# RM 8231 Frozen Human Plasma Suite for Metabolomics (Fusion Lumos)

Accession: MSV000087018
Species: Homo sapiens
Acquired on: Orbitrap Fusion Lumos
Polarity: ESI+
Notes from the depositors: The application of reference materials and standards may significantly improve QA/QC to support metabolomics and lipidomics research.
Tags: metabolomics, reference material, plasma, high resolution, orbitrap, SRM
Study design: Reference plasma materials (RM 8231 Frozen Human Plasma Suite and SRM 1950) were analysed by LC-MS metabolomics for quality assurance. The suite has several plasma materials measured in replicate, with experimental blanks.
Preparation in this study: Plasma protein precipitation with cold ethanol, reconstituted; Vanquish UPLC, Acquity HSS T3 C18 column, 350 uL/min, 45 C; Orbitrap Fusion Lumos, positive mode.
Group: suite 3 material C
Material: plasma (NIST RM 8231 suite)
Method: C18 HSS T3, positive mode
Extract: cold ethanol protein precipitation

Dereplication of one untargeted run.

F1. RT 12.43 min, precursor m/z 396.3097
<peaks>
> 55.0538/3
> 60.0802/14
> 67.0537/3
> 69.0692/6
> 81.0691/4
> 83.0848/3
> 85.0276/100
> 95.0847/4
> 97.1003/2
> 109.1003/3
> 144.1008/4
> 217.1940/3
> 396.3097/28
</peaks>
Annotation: CAR 16:2, C23H41NO4, [M+H]+; acylcarnitine by its class-specific fragments.
Assigned peaks: 60.0802 = C3H10N+; 69.0692 = C5H9+; 81.0691 = C6H9+; 85.0276 = C4H5O2+; 95.0847 = C7H11+; 144.1008 = C7H14NO2+; 396.3097 = precursor

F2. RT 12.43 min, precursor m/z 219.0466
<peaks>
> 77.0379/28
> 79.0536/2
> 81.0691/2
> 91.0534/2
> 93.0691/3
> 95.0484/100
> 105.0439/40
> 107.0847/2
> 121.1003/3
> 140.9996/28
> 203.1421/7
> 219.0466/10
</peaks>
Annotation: C12H10O2S, seen as [M+H]+; assigned to Diphenylsulfone, O=S(=O)(c1ccccc1)c1ccccc1. Class: Benzene and substituted derivatives. (p = 0.94).
Assigned peaks: 77.0379 = C6H5+ phenyl; 95.0484 = C6H7O+; 140.9996 = C6H5O2S+ (loss of C6H6); 219.0466 = precursor
Candidates for C12H10O2S [M+H]+, with the chance of each: 94% Diphenylsulfone, O=S(=O)(c1ccccc1)c1ccccc1; 6% none of these

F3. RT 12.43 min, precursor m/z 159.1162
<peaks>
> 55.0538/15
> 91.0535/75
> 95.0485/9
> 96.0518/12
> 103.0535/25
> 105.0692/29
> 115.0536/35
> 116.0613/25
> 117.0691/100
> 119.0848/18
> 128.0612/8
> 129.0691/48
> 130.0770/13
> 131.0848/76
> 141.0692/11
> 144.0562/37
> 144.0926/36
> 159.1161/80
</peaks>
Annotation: Ion formula C12H15+; adduct and structure open. May be an in-source fragment. (p = 0.99).
Assigned peaks: 55.0538 = C4H7+; 91.0535 = C7H7+ (loss of C5H8); 103.0535 = C8H7+ (loss of C4H8); 105.0692 = C8H9+ (loss of C4H6); 115.0536 = C9H7+ (loss of C3H8); 116.0613 = C9H8+•; 117.0691 = C9H9+ (loss of C3H6); 119.0848 = C9H11+ (loss of C3H4); 129.0691 = C10H9+ (loss of C2H6); 130.0770 = C10H10+•; 131.0848 = C10H11+ (loss of C2H4); 144.0926 = C11H12+•; 159.1161 = precursor

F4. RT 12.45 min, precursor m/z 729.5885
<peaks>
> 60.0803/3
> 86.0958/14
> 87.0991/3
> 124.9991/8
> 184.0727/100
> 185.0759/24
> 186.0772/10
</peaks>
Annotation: Level 3: SM 36:2;O2 | C41H81N2O6P | [M+H]+. Only the total of carbons and double bonds is known.
Assigned peaks: 86.0958 = C5H12N+; 124.9991 = C2H6O4P+; 184.0727 = C5H15NO4P+

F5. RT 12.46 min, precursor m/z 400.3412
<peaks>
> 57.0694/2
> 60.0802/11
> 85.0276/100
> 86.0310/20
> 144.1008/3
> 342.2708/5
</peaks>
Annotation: Ion formula C23H46NO4+; adduct and structure open. Class: Fatty Acyls. (p = 1.00).
Assigned peaks: 60.0802 = C3H10N+; 85.0276 = C4H5O2+

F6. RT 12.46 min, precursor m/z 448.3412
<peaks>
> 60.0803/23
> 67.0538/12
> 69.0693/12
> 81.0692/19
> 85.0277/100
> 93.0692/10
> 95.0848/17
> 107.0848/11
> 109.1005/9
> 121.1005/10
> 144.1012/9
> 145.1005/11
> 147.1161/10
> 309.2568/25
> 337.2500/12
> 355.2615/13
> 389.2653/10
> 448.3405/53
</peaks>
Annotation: Lipid: CAR 20:4 (C27H45NO4, [M+H]+). The chain is known only by its carbons and double bonds.
Assigned peaks: 60.0803 = C3H10N+; 67.0538 = C5H7+; 69.0693 = C5H9+; 81.0692 = C6H9+; 85.0277 = C4H5O2+; 93.0692 = C7H9+; 95.0848 = C7H11+; 107.0848 = C8H11+; 109.1005 = C8H13+; 121.1005 = C9H13+; 144.1012 = C7H14NO2+; 145.1005 = C11H13+; 147.1161 = C11H15+; 337.2500 = C24H33O+; 355.2615 = C24H35O2+ (loss of C3H11NO2); 389.2653 = C24H37O4+ (loss of C3H9N); 448.3405 = precursor

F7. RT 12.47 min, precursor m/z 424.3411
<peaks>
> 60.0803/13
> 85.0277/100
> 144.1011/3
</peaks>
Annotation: Ion formula C25H46NO4+; adduct and structure open. Class: Fatty Acyls. (p = 1.00).
Assigned peaks: 60.0803 = C3H10N+; 85.0277 = C4H5O2+

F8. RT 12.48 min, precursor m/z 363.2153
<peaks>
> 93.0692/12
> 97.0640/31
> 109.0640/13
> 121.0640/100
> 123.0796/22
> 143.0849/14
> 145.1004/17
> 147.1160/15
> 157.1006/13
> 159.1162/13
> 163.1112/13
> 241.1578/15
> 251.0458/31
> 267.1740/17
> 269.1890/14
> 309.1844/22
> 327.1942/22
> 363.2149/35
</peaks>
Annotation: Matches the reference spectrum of Hydrocortisone. Formula C21H30O5, ion [M+H]+, structure CC12CCC(=O)C=C1CCC1C2C(O)CC2(C)C1CCC2(O)C(=O)CO.
Assigned peaks: 93.0692 = C7H9+; 97.0640 = C6H9O+; 109.0640 = C7H9O+; 121.0640 = C8H9O+; 123.0796 = C8H11O+; 143.0849 = C11H11+; 145.1004 = C11H13+; 147.1160 = C11H15+; 157.1006 = C12H13+; 159.1162 = C12H15+; 163.1112 = C11H15O+; 241.1578 = C17H21O+; 269.1890 = C19H25O+ (loss of C2H6O4); 327.1942 = C21H27O3+ (loss of 2 H2O); 363.2149 = precursor
